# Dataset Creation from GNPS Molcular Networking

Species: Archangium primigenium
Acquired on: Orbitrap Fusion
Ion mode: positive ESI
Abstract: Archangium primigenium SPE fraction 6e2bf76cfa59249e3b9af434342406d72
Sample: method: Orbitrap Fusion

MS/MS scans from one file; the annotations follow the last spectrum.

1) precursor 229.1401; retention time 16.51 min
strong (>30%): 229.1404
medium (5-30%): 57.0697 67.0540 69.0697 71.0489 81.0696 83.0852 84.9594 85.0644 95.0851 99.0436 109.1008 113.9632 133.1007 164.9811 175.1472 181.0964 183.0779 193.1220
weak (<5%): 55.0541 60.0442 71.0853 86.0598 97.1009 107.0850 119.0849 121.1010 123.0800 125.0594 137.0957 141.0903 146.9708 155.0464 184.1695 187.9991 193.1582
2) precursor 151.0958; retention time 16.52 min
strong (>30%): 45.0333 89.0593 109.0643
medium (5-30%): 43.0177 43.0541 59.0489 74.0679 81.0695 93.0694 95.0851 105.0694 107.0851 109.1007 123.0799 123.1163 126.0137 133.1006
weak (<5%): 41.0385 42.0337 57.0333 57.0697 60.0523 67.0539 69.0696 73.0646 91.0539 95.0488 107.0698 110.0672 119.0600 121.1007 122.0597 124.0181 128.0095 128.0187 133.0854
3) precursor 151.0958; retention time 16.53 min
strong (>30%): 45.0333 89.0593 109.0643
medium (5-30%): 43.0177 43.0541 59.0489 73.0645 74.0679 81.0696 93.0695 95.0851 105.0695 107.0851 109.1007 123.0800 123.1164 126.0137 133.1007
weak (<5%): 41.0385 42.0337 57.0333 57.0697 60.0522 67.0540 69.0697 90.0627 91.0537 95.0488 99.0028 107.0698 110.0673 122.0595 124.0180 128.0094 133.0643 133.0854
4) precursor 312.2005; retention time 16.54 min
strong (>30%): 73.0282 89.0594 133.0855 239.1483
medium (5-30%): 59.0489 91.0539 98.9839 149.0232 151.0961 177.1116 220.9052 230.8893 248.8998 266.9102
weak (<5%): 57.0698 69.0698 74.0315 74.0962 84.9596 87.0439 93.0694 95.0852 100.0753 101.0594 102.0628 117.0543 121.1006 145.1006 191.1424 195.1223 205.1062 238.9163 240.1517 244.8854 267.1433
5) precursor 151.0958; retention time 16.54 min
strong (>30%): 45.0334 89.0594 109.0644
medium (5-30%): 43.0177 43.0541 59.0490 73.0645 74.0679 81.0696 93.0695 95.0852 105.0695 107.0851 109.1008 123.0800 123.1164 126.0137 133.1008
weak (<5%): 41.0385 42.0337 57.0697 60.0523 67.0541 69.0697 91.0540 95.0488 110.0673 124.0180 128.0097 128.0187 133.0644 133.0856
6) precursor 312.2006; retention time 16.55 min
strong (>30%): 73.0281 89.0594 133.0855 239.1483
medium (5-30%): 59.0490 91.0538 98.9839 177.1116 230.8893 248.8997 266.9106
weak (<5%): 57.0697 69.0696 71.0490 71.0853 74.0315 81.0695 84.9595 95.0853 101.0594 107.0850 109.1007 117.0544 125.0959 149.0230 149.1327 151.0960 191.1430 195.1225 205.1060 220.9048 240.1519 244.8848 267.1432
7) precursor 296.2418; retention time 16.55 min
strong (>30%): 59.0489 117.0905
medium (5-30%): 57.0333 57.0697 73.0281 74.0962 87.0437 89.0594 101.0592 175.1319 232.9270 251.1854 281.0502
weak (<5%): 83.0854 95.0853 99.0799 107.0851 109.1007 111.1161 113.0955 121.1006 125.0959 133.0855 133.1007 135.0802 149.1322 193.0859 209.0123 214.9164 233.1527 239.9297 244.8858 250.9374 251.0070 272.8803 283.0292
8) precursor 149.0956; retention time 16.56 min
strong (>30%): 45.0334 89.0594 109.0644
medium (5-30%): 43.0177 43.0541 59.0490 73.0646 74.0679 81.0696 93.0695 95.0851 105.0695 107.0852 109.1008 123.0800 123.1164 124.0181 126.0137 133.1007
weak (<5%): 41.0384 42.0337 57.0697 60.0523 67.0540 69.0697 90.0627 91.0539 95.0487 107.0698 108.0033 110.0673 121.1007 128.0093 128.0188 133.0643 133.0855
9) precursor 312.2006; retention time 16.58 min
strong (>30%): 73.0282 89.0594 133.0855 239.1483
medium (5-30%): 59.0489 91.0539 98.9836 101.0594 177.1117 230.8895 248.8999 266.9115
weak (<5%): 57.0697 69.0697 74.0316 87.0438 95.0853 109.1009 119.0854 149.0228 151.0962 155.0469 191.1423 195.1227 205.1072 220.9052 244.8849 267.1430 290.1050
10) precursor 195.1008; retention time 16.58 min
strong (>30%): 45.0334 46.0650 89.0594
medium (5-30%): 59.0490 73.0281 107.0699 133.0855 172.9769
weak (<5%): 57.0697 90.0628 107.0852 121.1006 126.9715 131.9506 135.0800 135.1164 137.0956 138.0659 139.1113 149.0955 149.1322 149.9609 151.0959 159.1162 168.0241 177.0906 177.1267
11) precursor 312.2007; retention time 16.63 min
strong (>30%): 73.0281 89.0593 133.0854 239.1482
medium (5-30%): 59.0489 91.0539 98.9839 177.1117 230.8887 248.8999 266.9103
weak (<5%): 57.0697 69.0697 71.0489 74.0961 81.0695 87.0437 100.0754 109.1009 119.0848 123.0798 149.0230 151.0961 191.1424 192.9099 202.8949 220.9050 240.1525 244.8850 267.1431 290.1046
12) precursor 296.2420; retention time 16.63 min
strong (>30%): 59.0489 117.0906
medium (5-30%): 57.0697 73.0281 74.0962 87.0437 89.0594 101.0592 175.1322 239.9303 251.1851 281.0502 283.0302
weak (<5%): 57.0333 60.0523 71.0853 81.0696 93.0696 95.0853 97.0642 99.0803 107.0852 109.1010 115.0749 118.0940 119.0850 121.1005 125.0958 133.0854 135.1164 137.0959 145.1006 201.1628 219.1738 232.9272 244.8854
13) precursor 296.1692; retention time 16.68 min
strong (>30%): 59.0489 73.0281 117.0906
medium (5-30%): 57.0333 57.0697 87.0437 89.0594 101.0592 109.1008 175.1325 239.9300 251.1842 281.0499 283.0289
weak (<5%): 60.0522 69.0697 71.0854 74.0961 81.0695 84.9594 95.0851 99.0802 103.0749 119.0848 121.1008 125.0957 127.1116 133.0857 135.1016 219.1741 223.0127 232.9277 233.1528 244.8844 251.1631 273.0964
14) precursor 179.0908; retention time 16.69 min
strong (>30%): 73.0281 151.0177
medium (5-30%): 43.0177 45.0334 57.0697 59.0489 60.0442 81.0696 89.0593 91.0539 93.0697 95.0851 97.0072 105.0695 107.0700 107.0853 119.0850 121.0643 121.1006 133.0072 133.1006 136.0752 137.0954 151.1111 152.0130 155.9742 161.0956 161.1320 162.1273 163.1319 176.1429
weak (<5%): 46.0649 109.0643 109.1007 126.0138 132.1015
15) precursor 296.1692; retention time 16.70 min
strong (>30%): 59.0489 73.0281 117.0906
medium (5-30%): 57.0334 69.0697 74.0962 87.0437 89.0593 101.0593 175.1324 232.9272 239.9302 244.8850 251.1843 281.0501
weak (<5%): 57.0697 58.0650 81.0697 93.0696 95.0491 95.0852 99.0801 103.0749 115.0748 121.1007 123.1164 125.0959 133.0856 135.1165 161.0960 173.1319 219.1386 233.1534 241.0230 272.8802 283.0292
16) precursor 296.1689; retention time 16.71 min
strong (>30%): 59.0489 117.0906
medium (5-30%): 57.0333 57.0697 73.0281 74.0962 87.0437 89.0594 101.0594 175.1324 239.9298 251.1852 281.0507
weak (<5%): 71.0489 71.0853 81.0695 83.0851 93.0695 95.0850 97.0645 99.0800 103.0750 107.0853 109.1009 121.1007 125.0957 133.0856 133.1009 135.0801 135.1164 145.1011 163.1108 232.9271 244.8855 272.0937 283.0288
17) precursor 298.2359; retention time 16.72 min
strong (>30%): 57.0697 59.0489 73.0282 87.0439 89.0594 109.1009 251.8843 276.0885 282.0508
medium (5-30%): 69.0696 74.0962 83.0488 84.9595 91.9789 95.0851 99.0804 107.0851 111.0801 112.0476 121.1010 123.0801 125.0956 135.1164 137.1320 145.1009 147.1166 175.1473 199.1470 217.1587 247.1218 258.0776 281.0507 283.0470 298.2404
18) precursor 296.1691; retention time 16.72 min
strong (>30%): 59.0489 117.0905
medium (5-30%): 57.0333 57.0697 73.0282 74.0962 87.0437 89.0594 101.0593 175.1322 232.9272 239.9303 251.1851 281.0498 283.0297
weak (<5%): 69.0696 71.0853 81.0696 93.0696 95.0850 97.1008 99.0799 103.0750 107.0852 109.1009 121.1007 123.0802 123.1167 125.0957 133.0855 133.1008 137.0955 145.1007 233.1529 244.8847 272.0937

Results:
1 (229.1401): Likely formula C10H22O4 ([M+Na]+, ion C10H22NaO4+). Another ion of the same compound would help confirm this.
Assigned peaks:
  m/z 229.1404 C10H22NaO4+ (precursor)
  m/z 141.0903 C8H13O2+
  m/z 137.0957 C9H13O+
  m/z 133.1007 C10H13+
  m/z 123.0800 C8H11O+
  m/z 121.1010 C9H13+
  m/z 119.0849 C9H11+
  m/z 109.1008 C8H13+
  m/z 107.0850 C8H11+
  m/z 99.0436 C5H7O2+
  m/z 97.1009 C7H13+
  m/z 95.0851 C7H11+
  m/z 85.0644 C5H9O+
  m/z 83.0852 C6H11+
  m/z 81.0696 C6H9+
  m/z 71.0853 C5H11+
  m/z 71.0489 C4H7O+
  m/z 69.0697 C5H9+
  m/z 67.0540 C5H7+
  m/z 57.0697 C4H9+
  m/z 55.0541 C4H7+
2 (151.0958): The ion is C6H15O4+. Possibly formed in the source. Confidence 1.00.
Assigned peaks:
  m/z 89.0593 C4H9O2+
  m/z 73.0646 C4H9O+
  m/z 59.0489 C3H7O+
  m/z 45.0333 C2H5O+
  m/z 43.0541 C3H7+
  m/z 43.0177 C2H3O+
3 (151.0958): The ion is C6H15O4+. Possibly formed in the source. Confidence 1.00.
Assigned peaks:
  m/z 89.0593 C4H9O2+
  m/z 73.0645 C4H9O+
  m/z 59.0489 C3H7O+
  m/z 45.0333 C2H5O+
  m/z 43.0541 C3H7+
  m/z 43.0177 C2H3O+
4 (312.2005): Likely formula C13H26O7 ([M+NH4]+, ion C13H30NO7+). Confidence 0.95.
Assigned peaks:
  m/z 239.1483 C10H23O6+
  m/z 177.1116 C8H17O4+
  m/z 151.0961 C6H15O4+
  m/z 133.0855 C6H13O3+
  m/z 91.0539 C7H7+
  m/z 89.0594 C4H9O2+
  m/z 73.0282 C3H5O2+
  m/z 59.0489 C3H7O+
5 (151.0958): The ion is C6H15O4+. Possibly formed in the source.
Assigned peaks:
  m/z 89.0594 C4H9O2+
  m/z 73.0645 C4H9O+
  m/z 59.0490 C3H7O+
  m/z 45.0334 C2H5O+
  m/z 43.0541 C3H7+
  m/z 43.0177 C2H3O+
  m/z 41.0385 C3H5+
6 (312.2006): Likely formula C13H26O7 ([M+NH4]+, ion C13H30NO7+). Confidence 0.96.
Assigned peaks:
  m/z 239.1483 C10H23O6+
  m/z 177.1116 C8H17O4+
  m/z 133.0855 C6H13O3+
  m/z 91.0538 C7H7+
  m/z 89.0594 C4H9O2+
  m/z 73.0281 C3H5O2+
  m/z 69.0696 C5H9+
  m/z 59.0490 C3H7O+
7 (296.2418): Likely formula C14H30O5 ([M+NH4]+, ion C14H34NO5+).
Assigned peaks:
  m/z 117.0905 C6H13O2+
  m/z 109.1007 C8H13+
  m/z 101.0592 C5H9O2+
  m/z 89.0594 C4H9O2+
  m/z 87.0437 C4H7O2+
  m/z 73.0281 C3H5O2+
  m/z 59.0489 C3H7O+
  m/z 57.0697 C4H9+
  m/z 57.0333 C3H5O+
8 (149.0956): The ion is C10H13O+. Confidence 1.00.
Assigned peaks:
  m/z 123.0800 C8H11O+
  m/z 109.0644 C7H9O+
  m/z 107.0852 C8H11+
  m/z 105.0695 C8H9+
  m/z 95.0851 C7H11+
  m/z 93.0695 C7H9+
  m/z 81.0696 C6H9+
  m/z 73.0646 C4H9O+
  m/z 59.0490 C3H7O+
  m/z 57.0697 C4H9+
  m/z 45.0334 C2H5O+
  m/z 43.0541 C3H7+
  m/z 43.0177 C2H3O+
  m/z 41.0384 C3H5+
9 (312.2006): Likely formula C13H26O7 ([M+NH4]+, ion C13H30NO7+). Confidence 0.96.
Assigned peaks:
  m/z 239.1483 C10H23O6+
  m/z 177.1117 C8H17O4+
  m/z 133.0855 C6H13O3+
  m/z 109.1009 C8H13+
  m/z 101.0594 C5H9O2+
  m/z 91.0539 C7H7+
  m/z 89.0594 C4H9O2+
  m/z 73.0282 C3H5O2+
  m/z 59.0489 C3H7O+
10 (195.1008): Likely formula C11H14O3 ([M+H]+, ion C11H15O3+). Confidence 0.94.
Assigned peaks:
  m/z 107.0699 C4H11O3+
  m/z 73.0281 C3H5O2+
  m/z 59.0490 C3H7O+
  m/z 45.0334 C2H5O+
11 (312.2007): Likely formula C13H26O7 ([M+NH4]+, ion C13H30NO7+).
Assigned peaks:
  m/z 239.1482 C10H23O6+
  m/z 177.1117 C8H17O4+
  m/z 151.0961 C6H15O4+
  m/z 133.0854 C6H13O3+
  m/z 109.1009 C8H13+
  m/z 91.0539 C7H7+
  m/z 89.0593 C4H9O2+
  m/z 73.0281 C3H5O2+
  m/z 59.0489 C3H7O+
12 (296.2420): Likely formula C14H30O5 ([M+NH4]+, ion C14H34NO5+).
Assigned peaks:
  m/z 251.1851 C12H27O5+
  m/z 135.1164 C10H15+
  m/z 117.0906 C6H13O2+
  m/z 101.0592 C5H9O2+
  m/z 95.0853 C7H11+
  m/z 89.0594 C4H9O2+
  m/z 87.0437 C4H7O2+
  m/z 73.0281 C3H5O2+
  m/z 59.0489 C3H7O+
  m/z 57.0697 C4H9+
13 (296.1692): Likely formula C12H22O7 ([M+NH4]+, ion C12H26NO7+). Confidence 0.95.
Assigned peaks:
  m/z 175.1325 C9H19O3+
  m/z 125.0957 C8H13O+
  m/z 117.0906 C6H13O2+
  m/z 109.1008 C8H13+
  m/z 103.0749 C5H11O2+
  m/z 101.0592 C5H9O2+
  m/z 89.0594 C4H9O2+
  m/z 87.0437 C4H7O2+
  m/z 81.0695 C6H9+
  m/z 73.0281 C3H5O2+
  m/z 59.0489 C3H7O+
  m/z 57.0697 C4H9+
  m/z 57.0333 C3H5O+
14 (179.0908): Likely formula C7H14O5 ([M+H]+, ion C7H15O5+). Confidence 0.91.
Assigned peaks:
  m/z 107.0700 C4H11O3+
  m/z 89.0593 C4H9O2+
  m/z 81.0696 C6H9+
  m/z 73.0281 C3H5O2+
  m/z 59.0489 C3H7O+
  m/z 57.0697 C4H9+
  m/z 45.0334 C2H5O+
  m/z 43.0177 C2H3O+
15 (296.1692): Likely formula C12H22O7 ([M+NH4]+, ion C12H26NO7+).
Assigned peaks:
  m/z 175.1324 C9H19O3+
  m/z 121.1007 C9H13+
  m/z 117.0906 C6H13O2+
  m/z 101.0593 C5H9O2+
  m/z 99.0801 C6H11O+
  m/z 95.0852 C7H11+
  m/z 89.0593 C4H9O2+
  m/z 87.0437 C4H7O2+
  m/z 81.0697 C6H9+
  m/z 73.0281 C3H5O2+
  m/z 69.0697 C5H9+
  m/z 59.0489 C3H7O+
  m/z 57.0697 C4H9+
  m/z 57.0334 C3H5O+
16 (296.1689): Likely formula C12H22O7 ([M+NH4]+, ion C12H26NO7+). Confidence 0.95.
Assigned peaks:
  m/z 175.1324 C9H19O3+
  m/z 117.0906 C6H13O2+
  m/z 109.1009 C8H13+
  m/z 101.0594 C5H9O2+
  m/z 95.0850 C7H11+
  m/z 89.0594 C4H9O2+
  m/z 87.0437 C4H7O2+
  m/z 73.0281 C3H5O2+
  m/z 59.0489 C3H7O+
  m/z 57.0697 C4H9+
  m/z 57.0333 C3H5O+
17 (298.2359): The ion is C17H32NO3+. Confidence 0.97.
Assigned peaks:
  m/z 217.1587 C15H21O+
  m/z 199.1470 C15H19+
  m/z 147.1166 C11H15+
  m/z 145.1009 C11H13+
  m/z 137.1320 C10H17+
  m/z 135.1164 C10H15+
  m/z 125.0956 C8H13O+
  m/z 123.0801 C8H11O+
  m/z 121.1010 C9H13+
  m/z 111.0801 C7H11O+
  m/z 109.1009 C8H13+
  m/z 107.0851 C8H11+
  m/z 99.0804 C6H11O+
  m/z 95.0851 C7H11+
  m/z 87.0439 C4H7O2+
  m/z 83.0488 C5H7O+
  m/z 73.0282 C3H5O2+
  m/z 69.0696 C5H9+
  m/z 59.0489 C3H7O+
  m/z 57.0697 C4H9+
18 (296.1691): Likely formula C12H22O7 ([M+NH4]+, ion C12H26NO7+). Confidence 0.95.
Assigned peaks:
  m/z 175.1322 C9H19O3+
  m/z 133.0855 C6H13O3+
  m/z 121.1007 C9H13+
  m/z 117.0905 C6H13O2+
  m/z 109.1009 C8H13+
  m/z 103.0750 C5H11O2+
  m/z 101.0593 C5H9O2+
  m/z 95.0850 C7H11+
  m/z 89.0594 C4H9O2+
  m/z 87.0437 C4H7O2+
  m/z 73.0282 C3H5O2+
  m/z 59.0489 C3H7O+
  m/z 57.0697 C4H9+
  m/z 57.0333 C3H5O+
